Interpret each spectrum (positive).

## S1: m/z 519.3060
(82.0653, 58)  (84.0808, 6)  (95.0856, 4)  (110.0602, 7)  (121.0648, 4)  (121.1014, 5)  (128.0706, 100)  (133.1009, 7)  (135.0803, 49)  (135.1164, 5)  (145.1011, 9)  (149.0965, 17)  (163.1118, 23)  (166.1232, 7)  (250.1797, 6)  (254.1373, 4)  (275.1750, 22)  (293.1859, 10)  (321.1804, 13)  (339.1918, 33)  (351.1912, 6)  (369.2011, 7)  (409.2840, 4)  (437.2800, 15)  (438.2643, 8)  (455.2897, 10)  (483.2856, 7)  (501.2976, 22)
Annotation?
Ion C28H43N2O7+, likely [M+H]+ of C28H42N2O7; structure open. Confidence 0.89. Elutes at 4.7 min.
Assigned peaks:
501.2976 = C28H41N2O6+
483.2856 = C28H39N2O5+
455.2897 = C27H39N2O4+
438.2643 = C27H36NO4+
437.2800 = C27H37N2O3+
409.2840 = C26H37N2O2+
369.2011 = C18H29N2O6+
351.1912 = C18H27N2O5+
339.1918 = C17H27N2O5+
321.1804 = C17H25N2O4+
293.1859 = C16H25N2O3+
275.1750 = C16H23N2O2+
250.1797 = C15H24NO2+
166.1232 = C10H16NO+
163.1118 = C11H15O+
149.0965 = C10H13O+
145.1011 = C11H13+
135.0803 = C9H11O+
128.0706 = C6H10NO2+
121.0648 = C8H9O+
110.0602 = C6H8NO+
95.0856 = C7H11+
84.0808 = C5H10N+
82.0653 = C5H8N+

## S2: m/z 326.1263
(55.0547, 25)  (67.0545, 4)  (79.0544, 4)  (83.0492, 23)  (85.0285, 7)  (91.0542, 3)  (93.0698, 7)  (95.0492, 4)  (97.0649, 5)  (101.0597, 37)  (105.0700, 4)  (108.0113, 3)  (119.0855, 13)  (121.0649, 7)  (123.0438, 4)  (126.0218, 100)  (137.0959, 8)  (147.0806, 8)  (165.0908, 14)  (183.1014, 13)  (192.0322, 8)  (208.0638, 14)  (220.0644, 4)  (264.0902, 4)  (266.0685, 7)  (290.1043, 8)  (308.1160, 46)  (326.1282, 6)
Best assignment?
Composition C12H24NO7S+; not identified further. Class: Fatty Acyls. Confidence 0.93. Elutes at 4.1 min.
Assigned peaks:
326.1282 = C12H24NO7S+ precursor
308.1160 = C12H22NO6S+
290.1043 = C12H20NO5S+
266.0685 = C9H16NO6S+
264.0902 = C10H18NO5S+
208.0638 = C7H14NO4S+
192.0322 = C6H10NO4S+
183.1014 = C10H15O3+
165.0908 = C10H13O2+
147.0806 = C10H11O+
137.0959 = C9H13O+
126.0218 = C2H8NO3S+
123.0438 = C7H7O2+
121.0649 = C8H9O+
119.0855 = C9H11+
101.0597 = C5H9O2+
97.0649 = C6H9O+
93.0698 = C7H9+
85.0285 = C4H5O2+
83.0492 = C5H7O+
67.0545 = C5H7+
55.0547 = C4H7+

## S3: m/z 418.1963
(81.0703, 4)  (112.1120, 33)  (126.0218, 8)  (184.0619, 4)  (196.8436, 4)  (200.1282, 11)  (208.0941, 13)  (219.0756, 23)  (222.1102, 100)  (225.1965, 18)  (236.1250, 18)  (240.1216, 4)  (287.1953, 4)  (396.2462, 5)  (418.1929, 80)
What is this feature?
Unassigned. Elutes at 4.4 min.

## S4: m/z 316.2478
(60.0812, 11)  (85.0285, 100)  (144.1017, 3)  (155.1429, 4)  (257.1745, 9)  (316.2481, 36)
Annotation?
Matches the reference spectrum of CAR 10:0: C17H33NO4, ion [M+H]+. Elutes at 4.8 min.
Assigned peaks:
316.2481 = C17H34NO4+ precursor
257.1745 = C14H25O4+
155.1429 = C10H19O+
144.1017 = C7H14NO2+
85.0285 = C4H5O2+
60.0812 = C3H10N+

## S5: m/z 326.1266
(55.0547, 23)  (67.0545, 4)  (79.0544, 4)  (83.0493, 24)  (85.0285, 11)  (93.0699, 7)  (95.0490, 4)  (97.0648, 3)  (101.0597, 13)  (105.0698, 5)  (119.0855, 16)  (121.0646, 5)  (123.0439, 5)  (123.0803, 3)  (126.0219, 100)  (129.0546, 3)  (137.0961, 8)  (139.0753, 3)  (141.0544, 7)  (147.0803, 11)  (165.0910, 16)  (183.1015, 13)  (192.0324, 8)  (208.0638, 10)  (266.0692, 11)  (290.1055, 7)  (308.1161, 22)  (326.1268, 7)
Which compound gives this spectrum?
Composition C12H24NO7S+; not identified further. Class: Fatty Acyls. Confidence 0.93. Elutes at 4.5 min.
Assigned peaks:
326.1268 = C12H24NO7S+ precursor
308.1161 = C12H22NO6S+
290.1055 = C12H20NO5S+
266.0692 = C9H16NO6S+
208.0638 = C7H14NO4S+
192.0324 = C6H10NO4S+
183.1015 = C10H15O3+
165.0910 = C10H13O2+
147.0803 = C10H11O+
141.0544 = C7H9O3+
137.0961 = C9H13O+
126.0219 = C2H8NO3S+
123.0439 = C7H7O2+
121.0646 = C8H9O+
119.0855 = C9H11+
105.0698 = C8H9+
101.0597 = C5H9O2+
95.0490 = C6H7O+
93.0699 = C7H9+
85.0285 = C4H5O2+
83.0493 = C5H7O+
67.0545 = C5H7+
55.0547 = C4H7+

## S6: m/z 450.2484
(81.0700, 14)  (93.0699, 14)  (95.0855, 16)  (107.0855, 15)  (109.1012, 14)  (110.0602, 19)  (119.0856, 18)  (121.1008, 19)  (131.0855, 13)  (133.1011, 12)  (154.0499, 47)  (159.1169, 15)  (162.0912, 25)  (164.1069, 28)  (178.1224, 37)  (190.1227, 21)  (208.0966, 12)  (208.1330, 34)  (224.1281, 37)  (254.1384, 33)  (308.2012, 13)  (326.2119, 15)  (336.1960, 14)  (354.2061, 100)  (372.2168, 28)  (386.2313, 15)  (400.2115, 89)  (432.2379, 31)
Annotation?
Ion C24H36NO7+, likely [M+H]+ of C24H35NO7; structure open. Confidence 0.82. Elutes at 4.7 min.
Assigned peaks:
432.2379 = C24H34NO6+
400.2115 = C23H30NO5+
386.2313 = C23H32NO4+
372.2168 = C22H30NO4+
354.2061 = C22H28NO3+
336.1960 = C22H26NO2+
326.2119 = C21H28NO2+
308.2012 = C21H26NO+
254.1384 = C13H20NO4+
224.1281 = C12H18NO3+
208.1330 = C12H18NO2+
208.0966 = C11H14NO3+
190.1227 = C12H16NO+
178.1224 = C11H16NO+
164.1069 = C10H14NO+
162.0912 = C10H12NO+
159.1169 = C12H15+
154.0499 = C7H8NO3+
131.0855 = C10H11+
119.0856 = C9H11+
110.0602 = C6H8NO+
109.1012 = C8H13+
107.0855 = C8H11+
95.0855 = C7H11+
93.0699 = C7H9+
81.0700 = C6H9+

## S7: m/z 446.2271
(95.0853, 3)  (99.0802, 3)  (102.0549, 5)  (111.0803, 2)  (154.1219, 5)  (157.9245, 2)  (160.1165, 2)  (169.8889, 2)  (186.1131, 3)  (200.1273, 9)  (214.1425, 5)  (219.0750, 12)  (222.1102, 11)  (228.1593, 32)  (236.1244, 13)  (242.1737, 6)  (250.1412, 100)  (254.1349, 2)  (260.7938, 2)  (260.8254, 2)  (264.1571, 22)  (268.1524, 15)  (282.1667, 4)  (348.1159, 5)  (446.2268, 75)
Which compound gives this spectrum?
Unassigned. Elutes at 4.9 min.

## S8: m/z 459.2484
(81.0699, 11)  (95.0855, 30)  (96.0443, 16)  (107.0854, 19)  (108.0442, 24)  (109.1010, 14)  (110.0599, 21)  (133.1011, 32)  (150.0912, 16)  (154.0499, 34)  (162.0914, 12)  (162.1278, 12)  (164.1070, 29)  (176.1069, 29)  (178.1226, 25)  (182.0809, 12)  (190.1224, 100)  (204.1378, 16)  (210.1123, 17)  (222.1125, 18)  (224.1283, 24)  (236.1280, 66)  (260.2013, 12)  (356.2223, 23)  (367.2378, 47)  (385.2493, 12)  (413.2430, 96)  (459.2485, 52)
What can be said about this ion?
Ion C25H35N2O6+, likely [M+H]+ of C25H34N2O6; structure open. Confidence 0.82. Elutes at 4.1 min.
Assigned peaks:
459.2485 = C25H35N2O6+ precursor
413.2430 = C24H33N2O4+
385.2493 = C23H33N2O3+
367.2378 = C23H31N2O2+
356.2223 = C22H30NO3+
260.2013 = C17H26NO+
236.1280 = C13H18NO3+
224.1283 = C12H18NO3+
222.1125 = C12H16NO3+
210.1123 = C11H16NO3+
204.1378 = C13H18NO+
190.1224 = C12H16NO+
182.0809 = C9H12NO3+
178.1226 = C11H16NO+
176.1069 = C11H14NO+
164.1070 = C10H14NO+
162.1278 = C11H16N+
162.0914 = C10H12NO+
154.0499 = C7H8NO3+
150.0912 = C9H12NO+
110.0599 = C6H8NO+
109.1010 = C8H13+
108.0442 = C6H6NO+
107.0854 = C8H11+
96.0443 = C5H6NO+
95.0855 = C7H11+
81.0699 = C6H9+

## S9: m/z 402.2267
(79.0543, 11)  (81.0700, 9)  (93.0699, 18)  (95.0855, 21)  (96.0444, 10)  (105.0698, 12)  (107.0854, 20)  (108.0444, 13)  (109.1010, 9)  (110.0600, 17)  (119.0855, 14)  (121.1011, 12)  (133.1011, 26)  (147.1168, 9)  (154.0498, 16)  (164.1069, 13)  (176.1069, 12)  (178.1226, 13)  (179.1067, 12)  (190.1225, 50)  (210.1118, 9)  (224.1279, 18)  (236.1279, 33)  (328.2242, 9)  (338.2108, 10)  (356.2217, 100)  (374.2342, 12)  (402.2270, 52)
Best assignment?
Composition C23H32NO5+; not identified further. Class: Prenol lipids. Confidence 0.99. Elutes at 4.0 min.
Assigned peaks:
402.2270 = C23H32NO5+ precursor
356.2217 = C22H30NO3+
338.2108 = C22H28NO2+
236.1279 = C13H18NO3+
224.1279 = C12H18NO3+
210.1118 = C11H16NO3+
190.1225 = C12H16NO+
179.1067 = C11H15O2+
178.1226 = C11H16NO+
176.1069 = C11H14NO+
164.1069 = C10H14NO+
154.0498 = C7H8NO3+
147.1168 = C11H15+
119.0855 = C9H11+
110.0600 = C6H8NO+
109.1010 = C8H13+
108.0444 = C6H6NO+
107.0854 = C8H11+
105.0698 = C8H9+
96.0444 = C5H6NO+
95.0855 = C7H11+
93.0699 = C7H9+
81.0700 = C6H9+
79.0543 = C6H7+

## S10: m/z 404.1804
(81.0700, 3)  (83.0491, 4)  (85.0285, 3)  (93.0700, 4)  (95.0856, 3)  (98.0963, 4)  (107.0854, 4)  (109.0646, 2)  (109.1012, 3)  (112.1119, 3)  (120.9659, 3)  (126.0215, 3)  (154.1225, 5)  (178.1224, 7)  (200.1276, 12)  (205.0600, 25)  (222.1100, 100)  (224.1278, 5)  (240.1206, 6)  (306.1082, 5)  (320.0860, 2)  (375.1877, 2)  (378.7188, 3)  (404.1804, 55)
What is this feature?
Not annotated. Elutes at 4.1 min.

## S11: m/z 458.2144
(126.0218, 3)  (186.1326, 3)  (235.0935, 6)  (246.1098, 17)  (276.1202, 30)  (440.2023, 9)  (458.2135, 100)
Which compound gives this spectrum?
Composition C23H33NNaO7+; not identified further. Another ion of the same compound would help confirm this. Confidence 0.96. Elutes at 4.2 min.
Assigned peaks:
458.2135 = C23H33NNaO7+ precursor
440.2023 = C23H31NNaO6+
276.1202 = C13H19NNaO4+
246.1098 = C12H17NNaO3+
235.0935 = C11H16NaO4+

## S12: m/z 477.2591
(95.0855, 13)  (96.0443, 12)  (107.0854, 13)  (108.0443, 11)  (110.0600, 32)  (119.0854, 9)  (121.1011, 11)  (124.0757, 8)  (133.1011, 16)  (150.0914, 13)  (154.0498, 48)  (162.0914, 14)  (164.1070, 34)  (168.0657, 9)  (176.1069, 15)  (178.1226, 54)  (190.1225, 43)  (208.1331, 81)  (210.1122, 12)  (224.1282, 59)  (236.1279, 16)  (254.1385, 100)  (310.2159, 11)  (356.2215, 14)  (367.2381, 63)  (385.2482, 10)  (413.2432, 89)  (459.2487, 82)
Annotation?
Ion C25H37N2O7+, likely [M+H]+ of C25H36N2O7; structure open. Confidence 0.85. Elutes at 4.1 min.
Assigned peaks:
459.2487 = C25H35N2O6+
413.2432 = C24H33N2O4+
385.2482 = C23H33N2O3+
367.2381 = C23H31N2O2+
356.2215 = C22H30NO3+
310.2159 = C21H28NO+
254.1385 = C13H20NO4+
236.1279 = C13H18NO3+
224.1282 = C12H18NO3+
210.1122 = C11H16NO3+
208.1331 = C12H18NO2+
190.1225 = C12H16NO+
178.1226 = C11H16NO+
176.1069 = C11H14NO+
168.0657 = C8H10NO3+
164.1070 = C10H14NO+
162.0914 = C10H12NO+
154.0498 = C7H8NO3+
150.0914 = C9H12NO+
124.0757 = C7H10NO+
119.0854 = C9H11+
110.0600 = C6H8NO+
108.0443 = C6H6NO+
107.0854 = C8H11+
96.0443 = C5H6NO+
95.0855 = C7H11+

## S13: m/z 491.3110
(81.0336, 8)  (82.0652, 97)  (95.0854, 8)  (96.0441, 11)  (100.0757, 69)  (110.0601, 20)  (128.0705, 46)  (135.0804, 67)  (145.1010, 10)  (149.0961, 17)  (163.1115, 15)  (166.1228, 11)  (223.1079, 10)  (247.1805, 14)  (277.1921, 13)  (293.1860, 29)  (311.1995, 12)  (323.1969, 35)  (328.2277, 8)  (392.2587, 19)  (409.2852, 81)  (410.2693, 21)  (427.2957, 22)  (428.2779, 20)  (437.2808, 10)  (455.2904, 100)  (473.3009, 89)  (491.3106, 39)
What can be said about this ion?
Composition C27H43N2O6+; not identified further. Confidence 0.98. Elutes at 4.6 min.
Assigned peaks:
491.3106 = C27H43N2O6+ precursor
473.3009 = C27H41N2O5+
455.2904 = C27H39N2O4+
437.2808 = C27H37N2O3+
428.2779 = C26H38NO4+
427.2957 = C26H39N2O3+
410.2693 = C26H36NO3+
409.2852 = C26H37N2O2+
392.2587 = C26H34NO2+
328.2277 = C21H30NO2+
323.1969 = C17H27N2O4+
311.1995 = C21H27O2+
293.1860 = C16H25N2O3+
277.1921 = C16H25N2O2+
247.1805 = C15H23N2O+
223.1079 = C11H15N2O3+
166.1228 = C10H16NO+
163.1115 = C11H15O+
149.0961 = C10H13O+
145.1010 = C11H13+
135.0804 = C9H11O+
128.0705 = C6H10NO2+
110.0601 = C6H8NO+
100.0757 = C5H10NO+
96.0441 = C5H6NO+
95.0854 = C7H11+
82.0652 = C5H8N+
81.0336 = C5H5O+

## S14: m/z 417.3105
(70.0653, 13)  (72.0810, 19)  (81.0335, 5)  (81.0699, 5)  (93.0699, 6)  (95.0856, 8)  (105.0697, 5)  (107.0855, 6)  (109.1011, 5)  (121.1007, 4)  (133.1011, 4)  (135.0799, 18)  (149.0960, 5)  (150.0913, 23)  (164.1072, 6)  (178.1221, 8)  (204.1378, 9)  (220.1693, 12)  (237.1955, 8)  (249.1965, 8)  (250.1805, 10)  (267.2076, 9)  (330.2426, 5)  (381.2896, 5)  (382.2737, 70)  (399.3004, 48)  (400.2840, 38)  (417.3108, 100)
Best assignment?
Composition C25H41N2O3+; not identified further. Confidence 1.00. Elutes at 4.9 min.
Assigned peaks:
417.3108 = C25H41N2O3+ precursor
400.2840 = C25H38NO3+
399.3004 = C25H39N2O2+
382.2737 = C25H36NO2+
381.2896 = C25H37N2O+
330.2426 = C21H32NO2+
267.2076 = C15H27N2O2+
250.1805 = C15H24NO2+
249.1965 = C15H25N2O+
237.1955 = C14H25N2O+
220.1693 = C14H22NO+
204.1378 = C13H18NO+
178.1221 = C11H16NO+
164.1072 = C10H14NO+
150.0913 = C9H12NO+
149.0960 = C10H13O+
135.0799 = C9H11O+
109.1011 = C8H13+
107.0855 = C8H11+
105.0697 = C8H9+
95.0856 = C7H11+
93.0699 = C7H9+
81.0699 = C6H9+
81.0335 = C5H5O+
72.0810 = C4H10N+
70.0653 = C4H8N+

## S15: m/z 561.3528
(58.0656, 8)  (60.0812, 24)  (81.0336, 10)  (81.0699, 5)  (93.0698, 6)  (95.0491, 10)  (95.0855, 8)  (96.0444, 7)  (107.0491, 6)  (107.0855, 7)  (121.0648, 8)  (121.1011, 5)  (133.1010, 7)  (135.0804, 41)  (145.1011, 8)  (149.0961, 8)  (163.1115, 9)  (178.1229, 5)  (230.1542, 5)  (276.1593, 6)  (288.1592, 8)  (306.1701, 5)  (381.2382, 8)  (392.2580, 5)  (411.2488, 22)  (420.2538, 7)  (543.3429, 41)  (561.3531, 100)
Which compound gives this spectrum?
Tentative composition C31H49N2O7+. Confidence 0.78. Elutes at 4.7 min.
Assigned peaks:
561.3531 = C31H49N2O7+ precursor
543.3429 = C31H47N2O6+
411.2488 = C21H35N2O6+
381.2382 = C20H33N2O5+
306.1701 = C17H24NO4+
288.1592 = C17H22NO3+
276.1593 = C16H22NO3+
230.1542 = C15H20NO+
178.1229 = C11H16NO+
163.1115 = C11H15O+
149.0961 = C10H13O+
145.1011 = C11H13+
135.0804 = C9H11O+
121.0648 = C8H9O+
107.0855 = C8H11+
107.0491 = C7H7O+
96.0444 = C5H6NO+
95.0855 = C7H11+
95.0491 = C6H7O+
93.0698 = C7H9+
81.0699 = C6H9+
81.0336 = C5H5O+
60.0812 = C3H10N+
58.0656 = C3H8N+

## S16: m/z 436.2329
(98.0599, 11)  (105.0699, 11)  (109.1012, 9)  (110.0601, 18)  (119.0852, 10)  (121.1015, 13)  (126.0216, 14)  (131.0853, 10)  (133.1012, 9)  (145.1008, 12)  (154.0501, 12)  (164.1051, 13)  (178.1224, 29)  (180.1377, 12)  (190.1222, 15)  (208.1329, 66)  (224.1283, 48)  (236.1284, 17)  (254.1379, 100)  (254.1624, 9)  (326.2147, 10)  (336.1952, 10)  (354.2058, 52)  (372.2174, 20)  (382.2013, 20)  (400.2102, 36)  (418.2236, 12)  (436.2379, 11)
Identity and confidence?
Composition C23H34NO7+; not identified further. Confidence 0.98. Elutes at 4.2 min.
Assigned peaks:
436.2379 = C23H34NO7+ precursor
418.2236 = C23H32NO6+
400.2102 = C23H30NO5+
382.2013 = C23H28NO4+
372.2174 = C22H30NO4+
354.2058 = C22H28NO3+
336.1952 = C22H26NO2+
254.1379 = C13H20NO4+
236.1284 = C13H18NO3+
224.1283 = C12H18NO3+
208.1329 = C12H18NO2+
190.1222 = C12H16NO+
180.1377 = C11H18NO+
178.1224 = C11H16NO+
154.0501 = C7H8NO3+
145.1008 = C11H13+
131.0853 = C10H11+
119.0852 = C9H11+
110.0601 = C6H8NO+
109.1012 = C8H13+
105.0699 = C8H9+
98.0599 = C5H8NO+

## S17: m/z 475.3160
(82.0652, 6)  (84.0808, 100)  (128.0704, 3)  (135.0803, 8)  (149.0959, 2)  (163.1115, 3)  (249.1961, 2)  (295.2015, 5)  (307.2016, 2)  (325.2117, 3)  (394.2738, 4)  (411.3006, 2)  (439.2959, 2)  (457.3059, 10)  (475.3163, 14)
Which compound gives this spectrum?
Tentative composition C27H43N2O5+. Confidence 0.51. Elutes at 4.8 min.
Assigned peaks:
475.3163 = C27H43N2O5+ precursor
457.3059 = C27H41N2O4+
295.2015 = C16H27N2O3+
135.0803 = C9H11O+
84.0808 = C5H10N+
82.0652 = C5H8N+

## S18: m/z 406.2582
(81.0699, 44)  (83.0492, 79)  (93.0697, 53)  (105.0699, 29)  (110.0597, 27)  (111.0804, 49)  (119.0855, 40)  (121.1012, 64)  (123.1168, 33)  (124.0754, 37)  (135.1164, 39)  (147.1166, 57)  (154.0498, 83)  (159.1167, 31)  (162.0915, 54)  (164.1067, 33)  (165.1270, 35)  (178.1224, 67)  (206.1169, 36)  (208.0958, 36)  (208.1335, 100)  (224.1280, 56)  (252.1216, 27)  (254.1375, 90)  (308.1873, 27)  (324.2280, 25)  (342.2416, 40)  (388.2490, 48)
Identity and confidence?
Ion C23H36NO5+, likely [M+H]+ of C23H35NO5; structure open. Confidence 0.84. Elutes at 3.9 min.
Assigned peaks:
388.2490 = C23H34NO4+
342.2416 = C22H32NO2+
324.2280 = C19H32O4+•
254.1375 = C13H20NO4+
224.1280 = C12H18NO3+
208.1335 = C12H18NO2+
208.0958 = C11H14NO3+
206.1169 = C12H16NO2+
178.1224 = C11H16NO+
165.1270 = C11H17O+
164.1067 = C10H14NO+
162.0915 = C10H12NO+
159.1167 = C12H15+
154.0498 = C7H8NO3+
147.1166 = C11H15+
124.0754 = C7H10NO+
119.0855 = C9H11+
111.0804 = C7H11O+
110.0597 = C6H8NO+
105.0699 = C8H9+
93.0697 = C7H9+
83.0492 = C5H7O+
81.0699 = C6H9+
Ranked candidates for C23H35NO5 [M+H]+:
CC(=CCCC1=CC(=O)N(CC(=O)O)C1)CCC=C(C)CCCC(C)CC(=O)O (0.21)
ircinialactam C, CC(=CCCC1=CCN(CC(=O)O)C1=O)CCC=C(C)CCCC(C)CC(=O)O (0.11)
other (0.68)

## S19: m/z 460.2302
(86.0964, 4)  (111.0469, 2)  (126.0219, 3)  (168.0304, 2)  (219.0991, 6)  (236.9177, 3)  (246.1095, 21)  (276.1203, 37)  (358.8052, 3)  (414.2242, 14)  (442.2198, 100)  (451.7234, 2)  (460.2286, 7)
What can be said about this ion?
Ion C23H35NNaO7+, likely [M+Na]+ of C23H35NO7; structure open. Confidence 0.82. Elutes at 4.0 min.
Assigned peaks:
460.2286 = C23H35NNaO7+ precursor
442.2198 = C23H33NNaO6+
414.2242 = C22H33NNaO5+
276.1203 = C13H19NNaO4+
246.1095 = C12H17NNaO3+
219.0991 = C11H16NaO3+

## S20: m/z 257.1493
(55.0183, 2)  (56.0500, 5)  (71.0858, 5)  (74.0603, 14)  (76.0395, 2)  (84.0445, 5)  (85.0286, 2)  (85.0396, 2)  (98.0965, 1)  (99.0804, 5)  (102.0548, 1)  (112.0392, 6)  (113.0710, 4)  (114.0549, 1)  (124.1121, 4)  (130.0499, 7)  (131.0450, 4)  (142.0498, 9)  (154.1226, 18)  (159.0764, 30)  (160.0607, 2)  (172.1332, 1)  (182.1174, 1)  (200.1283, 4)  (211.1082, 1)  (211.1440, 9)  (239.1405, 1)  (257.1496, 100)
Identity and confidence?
Composition C12H21N2O4+; not identified further. Confidence 0.99. Elutes at 4.5 min.
Assigned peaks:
257.1496 = C12H21N2O4+ precursor
211.1440 = C11H19N2O2+
200.1283 = C10H18NO3+
182.1174 = C10H16NO2+
172.1332 = C9H18NO2+
160.0607 = C6H10NO4+
159.0764 = C6H11N2O3+
154.1226 = C9H16NO+
142.0498 = C6H8NO3+
131.0450 = C4H7N2O3+
130.0499 = C5H8NO3+
124.1121 = C8H14N+
114.0549 = C5H8NO2+
113.0710 = C5H9N2O+
112.0392 = C5H6NO2+
99.0804 = C6H11O+
98.0965 = C6H12N+
85.0396 = C3H5N2O+
85.0286 = C4H5O2+
84.0445 = C4H6NO+
76.0395 = C2H6NO2+
74.0603 = C3H8NO+
71.0858 = C5H11+
56.0500 = C3H6N+
55.0183 = C3H3O+

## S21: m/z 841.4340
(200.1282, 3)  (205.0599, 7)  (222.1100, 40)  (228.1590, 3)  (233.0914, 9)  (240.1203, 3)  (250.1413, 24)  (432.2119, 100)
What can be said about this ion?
No annotation. Elutes at 4.6 min.

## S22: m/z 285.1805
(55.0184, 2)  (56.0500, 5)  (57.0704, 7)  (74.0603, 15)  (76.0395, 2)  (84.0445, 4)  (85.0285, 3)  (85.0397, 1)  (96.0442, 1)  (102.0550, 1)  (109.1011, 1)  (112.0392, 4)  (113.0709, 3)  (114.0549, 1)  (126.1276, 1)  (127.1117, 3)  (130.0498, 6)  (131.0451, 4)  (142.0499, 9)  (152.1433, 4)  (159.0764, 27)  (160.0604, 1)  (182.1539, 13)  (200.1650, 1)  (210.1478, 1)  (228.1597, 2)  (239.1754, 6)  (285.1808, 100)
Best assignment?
Composition C14H25N2O4+; not identified further. Confidence 0.99. Elutes at 4.5 min.
Assigned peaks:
285.1808 = C14H25N2O4+ precursor
239.1754 = C13H23N2O2+
228.1597 = C12H22NO3+
210.1478 = C12H20NO2+
182.1539 = C11H20NO+
160.0604 = C6H10NO4+
159.0764 = C6H11N2O3+
152.1433 = C10H18N+
142.0499 = C6H8NO3+
131.0451 = C4H7N2O3+
130.0498 = C5H8NO3+
127.1117 = C8H15O+
126.1276 = C8H16N+
114.0549 = C5H8NO2+
113.0709 = C5H9N2O+
112.0392 = C5H6NO2+
109.1011 = C8H13+
102.0550 = C4H8NO2+
85.0397 = C3H5N2O+
85.0285 = C4H5O2+
84.0445 = C4H6NO+
76.0395 = C2H6NO2+
74.0603 = C3H8NO+
57.0704 = C4H9+
56.0500 = C3H6N+
55.0184 = C3H3O+

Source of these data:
Source given for the study: environmental samples
Mass spectrometer: Q Exactive
Preparation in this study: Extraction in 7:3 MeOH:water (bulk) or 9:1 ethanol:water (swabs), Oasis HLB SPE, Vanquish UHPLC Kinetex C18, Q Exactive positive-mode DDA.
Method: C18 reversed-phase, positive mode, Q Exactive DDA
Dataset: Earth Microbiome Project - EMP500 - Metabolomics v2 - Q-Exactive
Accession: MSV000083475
